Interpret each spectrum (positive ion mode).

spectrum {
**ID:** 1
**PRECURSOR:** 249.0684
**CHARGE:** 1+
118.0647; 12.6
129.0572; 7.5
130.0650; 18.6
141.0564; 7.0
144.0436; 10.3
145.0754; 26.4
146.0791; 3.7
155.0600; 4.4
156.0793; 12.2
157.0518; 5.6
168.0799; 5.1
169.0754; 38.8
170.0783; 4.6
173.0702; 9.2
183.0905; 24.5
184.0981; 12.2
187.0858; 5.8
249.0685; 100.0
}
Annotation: Likely formula C12H12N2O2S ([M+H]+, ion C12H13N2O2S+). Confidence 0.82. RT 4.2 min.
Possible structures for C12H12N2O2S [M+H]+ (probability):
- O=S1(=O)CCNC=C1c1c[nH]c2ccccc12 (in silico), p=7%
- O=S1(=O)C=C(c2c[nH]c3ccccc23)NCC1 (in silico), p=4%
- not listed, p=89%

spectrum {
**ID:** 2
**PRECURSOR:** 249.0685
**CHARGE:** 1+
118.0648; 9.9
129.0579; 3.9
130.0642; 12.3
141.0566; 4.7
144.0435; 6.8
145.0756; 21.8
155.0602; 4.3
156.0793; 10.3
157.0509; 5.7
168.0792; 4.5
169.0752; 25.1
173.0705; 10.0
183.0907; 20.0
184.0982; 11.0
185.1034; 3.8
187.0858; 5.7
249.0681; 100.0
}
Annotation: Likely formula C12H12N2O2S ([M+H]+, ion C12H13N2O2S+). Confidence 0.82. RT 4.3 min.
Possible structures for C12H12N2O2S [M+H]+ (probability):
- O=S1(=O)CCNC=C1c1c[nH]c2ccccc12 (in silico), p=7%
- O=S1(=O)C=C(c2c[nH]c3ccccc23)NCC1 (in silico), p=4%
- not listed, p=89%

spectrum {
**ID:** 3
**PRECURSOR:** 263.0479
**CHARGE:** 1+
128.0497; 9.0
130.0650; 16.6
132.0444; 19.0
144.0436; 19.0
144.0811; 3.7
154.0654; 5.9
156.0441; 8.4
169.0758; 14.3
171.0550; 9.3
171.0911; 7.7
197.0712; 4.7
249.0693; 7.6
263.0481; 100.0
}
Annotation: Likely formula C12H10N2O3S ([M+H]+, ion C12H11N2O3S+). Confidence 0.85. RT 4.7 min.

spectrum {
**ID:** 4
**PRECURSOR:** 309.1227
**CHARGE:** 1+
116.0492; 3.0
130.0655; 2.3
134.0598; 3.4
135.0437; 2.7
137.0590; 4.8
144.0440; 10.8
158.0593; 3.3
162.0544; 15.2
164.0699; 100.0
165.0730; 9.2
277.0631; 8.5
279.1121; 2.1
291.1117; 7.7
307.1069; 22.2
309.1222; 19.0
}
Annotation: Likely formula C18H16N2O3 ([M+H]+, ion C18H17N2O3+). Confidence 0.95. RT 4.8 min.

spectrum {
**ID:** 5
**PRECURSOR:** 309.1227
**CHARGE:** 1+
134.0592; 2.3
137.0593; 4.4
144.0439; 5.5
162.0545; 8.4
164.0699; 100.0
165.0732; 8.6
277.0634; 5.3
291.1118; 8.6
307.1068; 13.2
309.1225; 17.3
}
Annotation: Likely formula C18H16N2O3 ([M+H]+, ion C18H17N2O3+). Confidence 0.96. RT 4.8 min.

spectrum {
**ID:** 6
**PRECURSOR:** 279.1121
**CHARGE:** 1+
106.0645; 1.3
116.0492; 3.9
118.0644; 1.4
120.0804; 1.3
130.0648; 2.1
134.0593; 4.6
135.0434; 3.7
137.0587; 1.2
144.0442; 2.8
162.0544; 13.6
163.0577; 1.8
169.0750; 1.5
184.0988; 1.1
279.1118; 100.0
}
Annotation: Likely formula C17H14N2O2 ([M+H]+, ion C17H15N2O2+). Confidence 0.94. RT 5.0 min.

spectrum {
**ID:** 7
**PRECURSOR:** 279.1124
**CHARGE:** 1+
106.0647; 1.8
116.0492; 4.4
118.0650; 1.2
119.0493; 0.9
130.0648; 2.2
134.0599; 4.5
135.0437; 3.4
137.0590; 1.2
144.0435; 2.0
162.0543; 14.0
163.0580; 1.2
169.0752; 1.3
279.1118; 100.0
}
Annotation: Likely formula C17H14N2O2 ([M+H]+, ion C17H15N2O2+). Confidence 0.94. RT 5.0 min.

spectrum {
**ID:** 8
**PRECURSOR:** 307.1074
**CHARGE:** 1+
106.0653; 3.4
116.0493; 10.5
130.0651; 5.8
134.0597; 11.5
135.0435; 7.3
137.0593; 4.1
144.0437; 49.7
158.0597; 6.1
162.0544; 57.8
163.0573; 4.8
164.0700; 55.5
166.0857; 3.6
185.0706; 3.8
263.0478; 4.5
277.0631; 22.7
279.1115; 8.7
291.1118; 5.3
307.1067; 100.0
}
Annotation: Ion formula C18H15N2O3+; adduct and structure open. Confidence 0.96. RT 5.0 min.

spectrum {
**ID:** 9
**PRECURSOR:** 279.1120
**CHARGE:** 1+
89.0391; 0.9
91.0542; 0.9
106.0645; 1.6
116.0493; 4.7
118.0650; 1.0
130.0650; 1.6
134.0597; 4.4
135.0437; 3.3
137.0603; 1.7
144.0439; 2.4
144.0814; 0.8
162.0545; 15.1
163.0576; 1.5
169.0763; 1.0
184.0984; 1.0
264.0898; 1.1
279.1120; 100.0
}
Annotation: Likely formula C17H14N2O2 ([M+H]+, ion C17H15N2O2+). Confidence 0.94. RT 5.0 min.

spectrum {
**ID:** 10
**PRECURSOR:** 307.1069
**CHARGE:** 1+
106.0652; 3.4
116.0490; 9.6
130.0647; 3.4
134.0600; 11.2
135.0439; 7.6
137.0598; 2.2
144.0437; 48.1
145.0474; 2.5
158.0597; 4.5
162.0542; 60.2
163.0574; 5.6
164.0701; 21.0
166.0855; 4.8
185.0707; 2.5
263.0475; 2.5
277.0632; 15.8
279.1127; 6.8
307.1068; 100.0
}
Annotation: Ion formula C18H15N2O3+; adduct and structure open. Confidence 0.96. RT 5.0 min.

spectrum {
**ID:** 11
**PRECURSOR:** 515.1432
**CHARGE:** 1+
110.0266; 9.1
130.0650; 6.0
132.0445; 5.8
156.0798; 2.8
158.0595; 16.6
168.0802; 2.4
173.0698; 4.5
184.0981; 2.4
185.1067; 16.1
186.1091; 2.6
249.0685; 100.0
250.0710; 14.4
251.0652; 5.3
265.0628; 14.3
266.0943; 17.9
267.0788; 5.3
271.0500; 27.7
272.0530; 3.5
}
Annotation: C17H25F2N4O12+ fits the precursor and fragments; [M+H]+ of C17H24F2N4O12. Structure not assigned. RT 5.2 min.

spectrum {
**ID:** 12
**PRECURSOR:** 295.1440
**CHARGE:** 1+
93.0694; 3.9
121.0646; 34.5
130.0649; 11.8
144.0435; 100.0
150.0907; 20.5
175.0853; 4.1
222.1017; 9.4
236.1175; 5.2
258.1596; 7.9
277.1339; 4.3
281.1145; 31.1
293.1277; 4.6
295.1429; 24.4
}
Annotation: Likely formula C18H18N2O2 ([M+H]+, ion C18H19N2O2+). Confidence 0.96. RT 5.2 min.

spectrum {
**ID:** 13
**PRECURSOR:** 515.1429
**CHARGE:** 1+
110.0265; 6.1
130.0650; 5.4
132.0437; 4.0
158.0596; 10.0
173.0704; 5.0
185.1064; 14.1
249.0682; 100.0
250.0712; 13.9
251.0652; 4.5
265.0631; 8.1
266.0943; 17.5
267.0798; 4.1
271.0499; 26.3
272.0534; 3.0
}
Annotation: Level 4: C17H24F2N4O12 | [M+H]+. RT 5.2 min.

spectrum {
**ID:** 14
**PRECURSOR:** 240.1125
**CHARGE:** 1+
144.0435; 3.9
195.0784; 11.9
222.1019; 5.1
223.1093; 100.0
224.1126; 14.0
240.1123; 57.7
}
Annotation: Likely formula C14H13N3O ([M+H]+, ion C14H14N3O+). Confidence 0.86. RT 5.2 min.

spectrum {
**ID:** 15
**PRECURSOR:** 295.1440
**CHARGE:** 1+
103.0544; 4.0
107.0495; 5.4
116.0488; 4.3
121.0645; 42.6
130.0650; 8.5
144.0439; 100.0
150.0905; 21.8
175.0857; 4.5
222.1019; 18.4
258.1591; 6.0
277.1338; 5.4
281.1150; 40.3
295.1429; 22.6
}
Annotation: Likely formula C18H18N2O2 ([M+H]+, ion C18H19N2O2+). Confidence 0.96. RT 5.2 min.

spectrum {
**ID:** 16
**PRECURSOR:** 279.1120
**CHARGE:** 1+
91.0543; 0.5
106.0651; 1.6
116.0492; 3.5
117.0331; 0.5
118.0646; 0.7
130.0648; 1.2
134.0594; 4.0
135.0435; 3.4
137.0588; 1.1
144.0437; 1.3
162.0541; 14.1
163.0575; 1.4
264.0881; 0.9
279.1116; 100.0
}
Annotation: Likely formula C17H14N2O2 ([M+H]+, ion C17H15N2O2+). Confidence 0.94. RT 5.2 min.

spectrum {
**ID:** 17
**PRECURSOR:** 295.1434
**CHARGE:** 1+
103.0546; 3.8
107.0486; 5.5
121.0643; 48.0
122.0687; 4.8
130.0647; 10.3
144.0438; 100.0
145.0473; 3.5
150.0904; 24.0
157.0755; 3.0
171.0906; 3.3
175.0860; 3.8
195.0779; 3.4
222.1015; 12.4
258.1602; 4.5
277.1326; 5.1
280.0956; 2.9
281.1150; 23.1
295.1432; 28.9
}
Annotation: Likely formula C18H18N2O2 ([M+H]+, ion C18H19N2O2+). Confidence 0.97. RT 5.3 min.

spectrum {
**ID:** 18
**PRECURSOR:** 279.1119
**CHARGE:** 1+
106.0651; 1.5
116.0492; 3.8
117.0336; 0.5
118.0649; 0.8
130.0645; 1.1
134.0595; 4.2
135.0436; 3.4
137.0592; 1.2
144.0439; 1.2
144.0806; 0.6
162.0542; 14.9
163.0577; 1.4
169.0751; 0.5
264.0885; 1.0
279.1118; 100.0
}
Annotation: Likely formula C17H14N2O2 ([M+H]+, ion C17H15N2O2+). Confidence 0.94. RT 5.3 min.

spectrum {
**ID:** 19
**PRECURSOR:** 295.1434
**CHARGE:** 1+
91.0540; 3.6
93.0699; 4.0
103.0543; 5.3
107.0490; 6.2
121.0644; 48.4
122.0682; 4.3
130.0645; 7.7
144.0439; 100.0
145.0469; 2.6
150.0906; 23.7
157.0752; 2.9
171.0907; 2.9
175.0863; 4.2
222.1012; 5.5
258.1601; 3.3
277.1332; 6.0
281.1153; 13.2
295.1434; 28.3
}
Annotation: Likely formula C18H18N2O2 ([M+H]+, ion C18H19N2O2+). Confidence 0.97. RT 5.3 min.

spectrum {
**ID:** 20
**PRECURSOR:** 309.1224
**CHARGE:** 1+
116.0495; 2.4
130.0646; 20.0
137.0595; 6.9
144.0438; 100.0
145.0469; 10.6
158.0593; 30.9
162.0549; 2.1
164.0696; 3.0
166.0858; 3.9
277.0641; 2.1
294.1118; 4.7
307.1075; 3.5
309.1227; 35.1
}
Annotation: Likely formula C18H16N2O3 ([M+H]+, ion C18H17N2O3+). Confidence 0.92. RT 5.3 min.

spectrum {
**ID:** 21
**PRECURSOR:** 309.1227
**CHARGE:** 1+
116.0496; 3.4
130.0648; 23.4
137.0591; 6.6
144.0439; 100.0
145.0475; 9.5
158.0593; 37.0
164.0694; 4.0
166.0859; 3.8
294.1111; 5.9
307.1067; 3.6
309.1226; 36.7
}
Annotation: Likely formula C18H16N2O3 ([M+H]+, ion C18H17N2O3+). Confidence 0.92. RT 5.4 min.

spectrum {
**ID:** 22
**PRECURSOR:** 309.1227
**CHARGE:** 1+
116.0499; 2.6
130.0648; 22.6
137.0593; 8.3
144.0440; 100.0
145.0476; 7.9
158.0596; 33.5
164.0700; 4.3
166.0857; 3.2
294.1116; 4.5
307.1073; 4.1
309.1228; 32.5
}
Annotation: Likely formula C18H16N2O3 ([M+H]+, ion C18H17N2O3+). Confidence 0.92. RT 5.4 min.

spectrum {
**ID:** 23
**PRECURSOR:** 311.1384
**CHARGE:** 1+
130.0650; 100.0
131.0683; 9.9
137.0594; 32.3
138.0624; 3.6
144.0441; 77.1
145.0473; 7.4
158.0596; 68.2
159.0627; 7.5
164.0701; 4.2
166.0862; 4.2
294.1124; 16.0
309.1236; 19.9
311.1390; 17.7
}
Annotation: Likely formula C18H18N2O3 ([M+H]+, ion C18H19N2O3+). Confidence 0.98. RT 5.7 min.
Possible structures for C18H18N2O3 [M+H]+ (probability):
- O=C(CNCCc1ccc(O)c(O)c1)c1c[nH]c2ccccc12 (in silico), p=5%
- N-[2-(3,4-dihydroxyphenyl)ethyl]-2-(1H-indol-3-yl)acetamide, O=C(Cc1c[nH]c2ccccc12)NCCc1ccc(O)c(O)c1 (in silico), p=5%
- not listed, p=90%

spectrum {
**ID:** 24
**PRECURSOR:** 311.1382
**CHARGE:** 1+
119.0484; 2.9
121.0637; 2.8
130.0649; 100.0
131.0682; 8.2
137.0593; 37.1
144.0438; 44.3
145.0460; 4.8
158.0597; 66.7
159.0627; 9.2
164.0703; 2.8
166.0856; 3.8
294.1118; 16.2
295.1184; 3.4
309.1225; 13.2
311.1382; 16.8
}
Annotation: Likely formula C18H18N2O3 ([M+H]+, ion C18H19N2O3+). Confidence 0.98. RT 5.7 min.
Possible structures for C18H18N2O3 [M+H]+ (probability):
- O=C(CNCCc1ccc(O)c(O)c1)c1c[nH]c2ccccc12 (in silico), p=5%
- N-[2-(3,4-dihydroxyphenyl)ethyl]-2-(1H-indol-3-yl)acetamide, O=C(Cc1c[nH]c2ccccc12)NCCc1ccc(O)c(O)c1 (in silico), p=5%
- not listed, p=90%

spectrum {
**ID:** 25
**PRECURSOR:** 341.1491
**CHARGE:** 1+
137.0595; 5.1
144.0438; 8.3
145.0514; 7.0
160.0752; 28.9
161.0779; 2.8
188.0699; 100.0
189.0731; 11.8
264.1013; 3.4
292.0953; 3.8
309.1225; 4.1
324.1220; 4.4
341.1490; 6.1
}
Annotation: Likely formula C19H20N2O4 ([M+H]+, ion C19H21N2O4+). Confidence 1.00. RT 5.8 min.

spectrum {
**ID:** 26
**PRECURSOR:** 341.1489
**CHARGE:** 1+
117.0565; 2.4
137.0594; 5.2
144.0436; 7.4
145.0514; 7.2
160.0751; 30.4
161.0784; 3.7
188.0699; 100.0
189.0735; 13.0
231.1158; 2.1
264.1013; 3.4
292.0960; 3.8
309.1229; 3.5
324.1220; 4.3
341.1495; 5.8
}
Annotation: Likely formula C19H20N2O4 ([M+H]+, ion C19H21N2O4+). Confidence 1.00. RT 5.8 min.

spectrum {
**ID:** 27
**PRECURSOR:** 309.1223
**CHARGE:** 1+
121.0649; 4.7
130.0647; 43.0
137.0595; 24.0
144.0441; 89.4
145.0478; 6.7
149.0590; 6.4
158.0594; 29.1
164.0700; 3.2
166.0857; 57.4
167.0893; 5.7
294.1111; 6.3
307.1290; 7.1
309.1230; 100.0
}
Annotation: Likely formula C18H16N2O3 ([M+H]+, ion C18H17N2O3+). Confidence 0.91. RT 5.9 min.

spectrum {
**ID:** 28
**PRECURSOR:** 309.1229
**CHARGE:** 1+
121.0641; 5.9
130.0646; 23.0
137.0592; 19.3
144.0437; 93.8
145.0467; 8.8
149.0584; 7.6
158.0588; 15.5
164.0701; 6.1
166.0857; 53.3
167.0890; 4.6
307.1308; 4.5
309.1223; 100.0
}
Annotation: Likely formula C18H16N2O3 ([M+H]+, ion C18H17N2O3+). Confidence 0.91. RT 5.9 min.

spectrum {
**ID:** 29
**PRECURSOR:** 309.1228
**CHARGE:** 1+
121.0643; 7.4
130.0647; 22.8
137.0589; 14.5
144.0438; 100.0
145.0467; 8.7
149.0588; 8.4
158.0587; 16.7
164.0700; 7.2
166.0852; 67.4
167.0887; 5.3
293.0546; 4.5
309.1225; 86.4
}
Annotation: Likely formula C18H16N2O3 ([M+H]+, ion C18H17N2O3+). Confidence 0.91. RT 6.0 min.

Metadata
Organism or sample type: Tethya (sponge)
Extract: dichloromethane-methanol (1:1)
Method: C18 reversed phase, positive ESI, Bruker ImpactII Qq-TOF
Setting: Solomon Islands
Material: frozen sponge tissue
Study: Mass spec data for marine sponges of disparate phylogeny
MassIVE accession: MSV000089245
